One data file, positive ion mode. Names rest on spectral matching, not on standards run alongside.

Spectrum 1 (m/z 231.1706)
231.171 (7) C11H23N2O3+ (precursor)
213.160 (3)
212.139 (2)
208.955 (3)
198.124 (3)
186.112 (4)
186.092 (3)
185.165 (3) C10H21N2O+ (loss of CH2O2)
184.096 (4)
156.138 (7)
132.102 (8) C6H14NO2+ (loss of C5H9NO)
130.123 (2)
128.107 (2)
116.071 (4) C5H10NO2+
87.100 (4)
86.097 (48) C5H12N+
86.060 (2)
84.081 (4) C5H10N+
73.084 (6)
72.081 (100) C4H10N+
70.065 (3) C4H8N+
55.055 (4) C4H7+
Neutral formula C11H22N2O3 ([M+H]+); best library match ValylIsoleucine, SMILES CCC(C)C(NC(=O)C(N)C(C)C)C(=O)O. Isomers are not excluded. Compound class: Carboxylic acids and derivatives. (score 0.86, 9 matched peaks). Retention 0.8 min.

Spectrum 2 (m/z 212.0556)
212.055 (6) C9H10NO5+ (precursor)
195.064 (5)
195.048 (14)
194.082 (17)
194.045 (85) C9H8NO4+ (loss of H2O)
167.070 (14)
167.053 (11)
166.050 (100) C8H8NO3+ (loss of CH2O2)
165.091 (11)
153.054 (6) C8H9O3+ (loss of CHNO2)
152.071 (4)
152.007 (5)
150.055 (6) C8H8NO2+ (loss of CH2O3)
146.113 (5)
139.039 (6) C7H7O3+ (loss of C2H3NO2)
137.060 (4) C8H9O2+ (loss of CHNO3)
135.117 (6)
126.055 (13) C6H8NO2+ (loss of C3H2O3)
124.076 (4) C7H10NO+ (loss of C2O4)
123.044 (4)
119.085 (5)
114.067 (6)
111.092 (7)
98.060 (5) C5H8NO+
95.086 (5)
95.049 (4) C6H7O+
88.076 (21)
87.044 (6) C4H7O2+
86.097 (16)
84.960 (4)
84.081 (24)
84.045 (4)
81.070 (13) C6H9+
70.066 (15)
67.054 (6) C5H7+
56.965 (5)
Ion C9H10NO5+, likely [M+H]+ of C9H9NO5; structure open. Estimated probability 0.73. Retention 1.0 min.
Chance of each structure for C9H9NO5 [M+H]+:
- DIMBOA, COc1ccc2c(c1)OC(O)C(=O)N2O (34%)
- O=C(O)C(=O)C=CC1=CNC(C(=O)O)C1 (4%)
- something else (62%)

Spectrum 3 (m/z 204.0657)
204.066 (67) C11H10NO3+ (precursor)
188.070 (25)
181.951 (2)
177.075 (10)
176.071 (100) C10H10NO2+ (loss of CO)
163.940 (5)
161.060 (2)
158.060 (5) C10H8NO+ (loss of CH2O2)
146.060 (19) C9H8NO+ (loss of C2H2O2)
144.081 (4)
144.065 (2)
140.143 (2)
139.982 (4)
138.055 (5) C7H8NO2+ (loss of C4H2O)
132.102 (2)
129.139 (4)
128.951 (4)
126.055 (13)
86.096 (2)
84.081 (6)
84.044 (8) C4H6NO+
81.070 (2)
60.045 (9)
56.965 (2)
Ion C11H10NO3+, likely [M+H]+ of C11H9NO3; structure open. Estimated probability 0.85. Retention 1.1 min.

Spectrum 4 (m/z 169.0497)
169.050 (83) C8H9O4+ (precursor)
152.071 (4)
150.066 (2)
142.058 (8)
141.055 (100) C7H9O3+ (loss of CO)
139.982 (4)
126.055 (4)
126.031 (11) C6H6O3+•
124.076 (5)
116.966 (6)
111.044 (2)
111.008 (4) C5H3O3+ (loss of C3H6O)
109.028 (3)
100.112 (8)
86.096 (3)
85.963 (2)
84.960 (10)
The ion is C8H9O4+. Class: Organooxygen compounds. Possibly formed in the source. Estimated probability 1.00. Retention 1.3 min.

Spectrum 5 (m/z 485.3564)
485.359 (54) C26H49N2O6+ (precursor)
302.196 (11) C15H28NO5+
141.021 (3)
132.066 (4)
123.117 (6) C9H15+
116.071 (11) C5H10NO2+
111.949 (3)
103.095 (3)
102.091 (100) C5H12NO+
86.097 (3)
84.081 (14) C5H10N+
84.044 (2)
70.065 (16) C4H8N+
69.940 (3)
Ion C26H49N2O6+, likely [M+H]+ of C26H48N2O6; structure open. Estimated probability 0.90. Retention 1.5 min.
Chance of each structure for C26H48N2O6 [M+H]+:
- CC1(C)CC(OC(=O)CCC(=O)OC2CC(C)(C)N(CCO)C(C)(C)C2)CC(C)(C)N1CCO (45%)
- CC1(C)CC(C(CC(=O)O)(C(=O)O)C2CC(C)(C)N(CCO)C(C)(C)C2)CC(C)(C)N1CCO (9%)
- CCON1C(C)(C)CC(OC(=O)CCC(=O)OC2CC(C)(C)N(OCC)C(C)(C)C2)CC1(C)C (9%)
- CON1C(C)(C)CC(OC(=O)CCCCC(=O)OC2CC(C)(C)N(OC)C(C)(C)C2)CC1(C)C (6%)
- CC(O)N1C(C)(C)CC(OC(=O)CCC(=O)OC2CC(C)(C)N(C(C)O)C(C)(C)C2)CC1(C)C (4%)
- something else (27%)

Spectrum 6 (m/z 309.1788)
309.180 (75) C16H25N2O4+ (precursor)
293.159 (6)
292.153 (49)
282.028 (91)
279.989 (17)
274.092 (12)
264.017 (83)
261.008 (22)
250.107 (14) C13H16NO4+ (loss of C3H9N)
238.039 (6)
237.980 (25)
236.000 (7)
233.013 (13)
219.969 (18)
207.121 (11)
206.117 (100) C12H16NO2+
184.097 (14) C9H14NO3+
182.081 (15) C9H12NO3+
167.034 (14) C8H7O4+
166.087 (11) C9H12NO2+
162.055 (22) C9H8NO2+
137.060 (11) C8H9O2+
133.101 (11)
130.086 (13) C6H12NO2+
127.039 (11) C6H7O3+
126.091 (32) C7H12NO+
121.029 (12) C7H5O2+
116.071 (41) C5H10NO2+
110.071 (13)
107.049 (29) C7H7O+
98.060 (11) C5H8NO+
87.044 (15) C4H7O2+
86.097 (18) C5H12N+
84.081 (39) C5H10N+
72.081 (14) C4H10N+
70.065 (24) C4H8N+
The ion is C16H25N2O4+. Estimated probability 0.98. Retention 1.5 min.

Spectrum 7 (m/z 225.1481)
208.141 (8)
207.137 (42) C13H19O2+ (loss of H2O)
189.128 (23) C13H17O+ (loss of 2 H2O)
179.143 (22) C12H19O+ (loss of CH2O2)
179.119 (12)
166.086 (9)
165.091 (8) C10H13O2+ (loss of C3H8O)
165.055 (39)
162.136 (12)
161.133 (100) C12H17+ (loss of CH2O2 + H2O)
155.974 (9)
155.070 (52) C8H11O3+ (loss of C5H10)
151.075 (20) C9H11O2+ (loss of C4H10O)
147.117 (11) C11H15+ (loss of C2H6O3)
135.117 (13) C10H15+ (loss of C3H6O3)
126.055 (13)
125.060 (9) C7H9O2+
123.080 (8) C8H11O+
121.101 (26)
121.065 (19) C8H9O+
119.085 (48) C9H11+
110.060 (19)
107.086 (43) C8H11+
105.070 (15) C8H9+
99.081 (9) C6H11O+
95.086 (18) C7H11+
93.070 (44) C7H9+
91.054 (12) C7H7+
84.081 (20)
83.049 (16) C5H7O+
81.070 (12) C6H9+
79.054 (14) C6H7+
70.065 (8)
69.070 (11) C5H9+
58.066 (12)
55.055 (14) C4H7+
The ion is best explained as C13H21O3+. Retention 1.7 min.

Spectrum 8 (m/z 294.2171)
294.217 (100) C16H28N3O2+ (precursor)
277.190 (31) C16H25N2O2+ (loss of NH3)
277.161 (5)
277.113 (6)
276.206 (5) C16H26N3O+ (loss of H2O)
276.134 (12)
275.139 (6)
265.190 (38) C15H25N2O2+ (loss of CH3N)
259.180 (6) C16H23N2O+ (loss of H2O + NH3)
247.181 (5) C15H23N2O+ (loss of CH5NO)
190.087 (5)
175.120 (6)
164.070 (5) C9H10NO2+
137.060 (5) C8H9O2+
136.076 (13) C8H10NO+
136.062 (4)
130.086 (14) C6H12NO2+
129.102 (5) C6H13N2O+
128.070 (5) C6H10NO2+
122.071 (7) C6H8N3+
120.081 (13) C8H10N+
116.071 (20) C5H10NO2+
115.037 (13)
114.066 (5) C4H8N3O+
110.071 (7) C5H8N3+
107.049 (6) C7H7O+
105.070 (6) C8H9+
95.086 (6) C7H11+
95.060 (22) C5H7N2+
86.096 (31) C5H12N+
85.028 (4) C4H5O2+
84.081 (66) C5H10N+
83.061 (5) C4H7N2+
81.070 (5) C6H9+
72.081 (7) C4H10N+
70.065 (26) C4H8N+
C16H28N3O2+ fits the precursor and fragments; [M+H]+ of C16H27N3O2. Structure not assigned. Retention 1.8 min.

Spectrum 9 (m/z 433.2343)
433.232 (99) C23H33N2O6+ (precursor)
416.208 (15) C23H30NO6+ (loss of NH3)
415.224 (10) C23H31N2O5+ (loss of H2O)
399.199 (6)
398.194 (17) C23H28NO5+ (loss of H2O + NH3)
327.122 (6)
309.112 (3)
309.078 (3)
285.111 (16) C17H17O4+
267.101 (3)
250.144 (9) C14H20NO3+
231.077 (2)
209.080 (3)
203.106 (5) C13H15O2+
191.085 (4)
191.070 (16) C11H11O3+
177.091 (2)
156.077 (3)
151.075 (3)
150.063 (6)
149.060 (60) C9H9O2+
143.082 (11) C6H11N2O2+
140.069 (2)
137.060 (2)
136.076 (5) C8H10NO+
130.086 (5) C6H12NO2+
116.070 (16) C5H10NO2+
114.066 (2)
110.071 (3)
107.049 (2)
89.107 (12) C4H13N2+
86.096 (8) C5H12N+
84.081 (18) C5H10N+
73.084 (3)
72.081 (100) C4H10N+
70.065 (52) C4H8N+
The ion is C23H33N2O6+. Estimated probability 0.99. Retention 1.9 min.

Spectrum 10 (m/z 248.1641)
248.166 (100) C15H22NO2+ (precursor)
240.140 (8)
231.100 (2)
229.202 (8)
226.094 (6)
225.091 (29)
222.044 (3)
220.028 (2)
212.175 (3)
211.110 (2)
156.121 (2)
155.118 (17)
149.116 (4)
148.112 (35) C10H14N+
147.117 (2) C11H15+
147.092 (6)
135.117 (4) C10H15+
133.101 (2)
130.065 (4) C9H8N+
129.138 (3)
124.087 (6)
120.057 (2)
119.049 (4) C8H7O+
113.071 (5)
112.112 (9) C7H14N+
101.070 (2)
101.060 (12) C5H9O2+
95.085 (2) C7H11+
93.070 (2) C7H9+
91.054 (4) C7H7+
84.081 (9) C5H10N+
83.049 (3) C5H7O+
81.070 (2) C6H9+
72.081 (3) C4H10N+
58.066 (5) C3H8N+
55.055 (7) C4H7+
The ion is C15H22NO2+. Estimated probability 0.99. Retention 2.0 min.

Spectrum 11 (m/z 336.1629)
319.138 (9) C14H23O8+ (loss of NH3)
247.087 (3)
196.097 (4)
191.106 (3)
173.096 (9) C12H13O+
159.029 (8) C6H7O5+
149.060 (19) C9H9O2+
147.081 (3)
144.110 (6)
143.107 (45) C8H15O2+
141.018 (7) C6H5O4+
138.091 (4)
131.034 (4)
130.087 (3)
126.099 (9)
125.096 (100) C8H13O+
120.081 (4)
116.071 (3)
114.066 (3)
113.023 (4) C5H5O3+
110.071 (3)
107.085 (16) C8H11+
105.070 (3)
97.101 (3)
95.086 (3)
86.097 (4)
85.028 (9) C4H5O2+
84.081 (11)
81.070 (16) C6H9+
73.029 (3)
72.081 (5)
70.065 (8)
69.070 (3)
Ion C14H26NO8+, likely [M+NH4]+ of C14H22O8; structure open. Estimated probability 0.95. Retention 2.1 min.

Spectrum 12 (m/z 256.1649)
256.166 (39) C12H22N3O3+ (precursor)
250.939 (14)
239.158 (15)
239.138 (15) C12H19N2O3+ (loss of NH3)
238.180 (25)
238.155 (100) C12H20N3O2+ (loss of H2O)
237.176 (23)
232.929 (19)
225.176 (12)
220.170 (13)
210.160 (10) C11H20N3O+ (loss of CH2O2)
204.933 (7)
193.122 (7)
176.938 (11)
156.080 (11) C11H10N+
150.091 (6) C9H12NO+
126.055 (12) C6H8NO2+
121.101 (11)
119.085 (15) C9H11+
110.071 (15) C5H8N3+
109.101 (18) C8H13+
107.086 (18) C8H11+
105.070 (12) C8H9+
98.060 (34) C5H8NO+
96.089 (13)
95.085 (27) C7H11+
93.070 (15) C7H9+
86.096 (19) C5H12N+
86.060 (15) C4H8NO+
84.960 (12)
84.081 (35) C5H10N+
83.086 (7) C6H11+
81.070 (21) C6H9+
70.065 (22) C4H8N+
69.070 (11) C5H9+
67.055 (13) C5H7+
Tentative composition C12H22N3O3+. Estimated probability 0.64. Retention 2.1 min.

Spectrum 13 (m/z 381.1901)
381.188 (27) C20H29O7+ (precursor)
364.179 (8)
363.180 (25) C20H27O6+ (loss of H2O)
346.170 (9)
345.169 (39) C20H25O5+ (loss of 2 H2O)
335.186 (10) C19H27O5+ (loss of CH2O2)
318.178 (24)
317.174 (100) C19H25O4+ (loss of CH2O2 + H2O)
300.167 (6)
299.163 (27) C19H23O3+ (loss of CH6O4)
290.182 (14)
289.179 (59) C18H25O3+ (loss of C2H4O4)
283.168 (9) C19H23O2+ (loss of CH6O5)
272.172 (14)
271.169 (62) C18H23O2+
261.185 (10) C17H25O2+
253.159 (16) C18H21O+
245.190 (23) C17H25O+
243.174 (28) C17H23O+
227.180 (18) C17H23+
225.164 (22) C17H21+
145.101 (8) C11H13+
137.096 (17) C9H13O+
133.101 (8)
131.086 (7) C10H11+
119.086 (39) C9H11+
116.071 (7)
109.101 (26) C8H13+
107.086 (9) C8H11+
105.070 (11) C8H9+
95.085 (17) C7H11+
93.070 (10) C7H9+
86.097 (8)
84.081 (12)
81.070 (14) C6H9+
70.066 (7)
Precursor ion composition C20H29O7+; no structure assigned. Retention 2.1 min.

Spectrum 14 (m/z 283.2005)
283.203 (98) C15H27N2O3+ (precursor)
266.140 (4)
265.191 (5) C15H25N2O2+ (loss of H2O)
257.105 (25)
240.130 (4)
239.126 (52)
239.097 (27)
238.201 (4)
237.196 (41) C14H25N2O+ (loss of CH2O2)
237.161 (6) C13H21N2O2+ (loss of C2H6O)
220.108 (31)
219.185 (22) C14H23N2+ (loss of CH2O2 + H2O)
167.046 (15)
161.097 (3)
154.123 (16) C9H16NO+
136.075 (3)
133.087 (3)
130.086 (28) C6H12NO2+
124.076 (5) C7H10NO+
119.086 (4) C9H11+
116.071 (4) C5H10NO2+
110.071 (5)
110.060 (3)
109.064 (4)
98.060 (6) C5H8NO+
95.049 (3)
91.054 (5) C7H7+
86.097 (13) C5H12N+
86.061 (5) C4H8NO+
84.081 (100) C5H10N+
83.069 (4)
82.065 (70) C5H8N+
81.070 (6) C6H9+
72.081 (11) C4H10N+
70.066 (16) C4H8N+
57.070 (3)
The ion is C15H27N2O3+. Class: Carboxylic acids and derivatives. Estimated probability 0.99. Retention 2.2 min.

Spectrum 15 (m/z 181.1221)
181.122 (9) C11H17O2+ (precursor)
168.055 (3)
164.071 (8)
163.112 (8) C11H15O+ (loss of H2O)
162.100 (3)
159.049 (35)
150.044 (25)
145.101 (2)
145.052 (9)
141.038 (6)
138.044 (5)
137.054 (3)
136.076 (8)
136.046 (20)
135.117 (4)
134.105 (4)
129.038 (9)
128.049 (4)
127.041 (5)
122.104 (11)
121.101 (100)
121.065 (4) C8H9O+ (loss of C3H8O)
120.089 (16)
119.085 (14) C9H11+ (loss of C2H6O2)
115.023 (2)
111.968 (2)
107.086 (2)
93.070 (5) C7H9+ (loss of C4H8O2)
91.054 (3)
81.070 (4) C6H9+
79.054 (4)
67.055 (2)
56.965 (4)
55.055 (4)
The ion is C11H17O2+. Estimated probability 0.99. Retention 2.2 min.

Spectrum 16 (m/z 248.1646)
248.164 (100) C15H22NO2+ (precursor)
231.138 (5) C15H19O2+ (loss of NH3)
231.099 (3)
213.149 (7)
203.143 (3) C14H19O+ (loss of CH3NO)
195.138 (11) C12H19O2+ (loss of C3H3N)
185.132 (3) C14H17+ (loss of CH5NO2)
167.143 (5) C11H19O+ (loss of C4H3NO)
159.117 (5) C12H15+ (loss of C3H7NO2)
149.133 (4) C11H17+ (loss of C4H5NO2)
149.115 (4)
149.097 (2) C10H13O+ (loss of C5H9NO)
148.112 (48) C10H14N+
135.117 (5) C10H15+
133.101 (4)
131.085 (4) C10H11+
124.087 (28)
121.101 (3)
119.085 (4) C9H11+
117.070 (3) C9H9+
107.086 (6) C8H11+
105.070 (6) C8H9+
101.060 (18) C5H9O2+
97.065 (5) C6H9O+
95.086 (6) C7H11+
93.070 (6) C7H9+
91.054 (3) C7H7+
84.081 (9) C5H10N+
83.049 (7) C5H7O+
81.070 (8) C6H9+
71.049 (3) C4H7O+
70.065 (2) C4H8N+
69.070 (4) C5H9+
67.055 (5) C5H7+
59.049 (3) C3H7O+
55.055 (10) C4H7+
The ion is C15H22NO2+. Estimated probability 0.97. Retention 2.3 min.

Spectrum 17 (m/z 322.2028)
322.201 (14) C18H28NO4+ (precursor)
303.134 (4)
222.149 (2)
204.139 (3)
182.081 (82) C9H12NO3+
179.107 (6) C11H15O2+
164.071 (100) C9H10NO2+
162.055 (2)
151.112 (6) C10H15O+
150.055 (3)
140.071 (3)
138.091 (6) C8H12NO+
136.076 (9) C8H10NO+
133.101 (3)
126.022 (3)
124.076 (22) C7H10NO+
122.060 (3)
107.085 (2)
101.060 (3)
93.070 (3)
86.096 (3)
84.081 (5) C5H10N+
81.070 (3)
70.066 (2)
The ion is C18H28NO4+. Estimated probability 1.00. Retention 2.3 min.

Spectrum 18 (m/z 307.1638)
289.152 (5)
222.113 (2)
220.134 (2)
206.154 (8) C13H20NO+
183.084 (2)
182.081 (27) C9H12NO3+
170.081 (6) C8H12NO3+
165.074 (10)
164.071 (100) C9H10NO2+
152.071 (19) C8H10NO2+
139.095 (2)
138.091 (33) C8H12NO+
136.076 (13) C8H10NO+
126.091 (5) C7H12NO+
124.076 (4)
122.060 (2)
120.081 (2)
119.085 (2)
109.065 (2)
107.049 (3)
101.060 (5) C5H9O2+
95.086 (2)
93.070 (2)
84.081 (5) C5H10N+
81.070 (3)
70.066 (2)
55.055 (3)
The ion is C16H23N2O4+. Estimated probability 0.99. Retention 2.5 min.

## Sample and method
Species: Mus musculus
MS platform: Q Exactive
Preparation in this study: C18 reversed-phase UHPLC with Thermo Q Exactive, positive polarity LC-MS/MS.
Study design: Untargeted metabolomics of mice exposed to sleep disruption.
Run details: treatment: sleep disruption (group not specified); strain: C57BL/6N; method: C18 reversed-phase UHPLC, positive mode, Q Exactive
Project: ONR MouseStudy
Keywords: Sleep disruption
Accession: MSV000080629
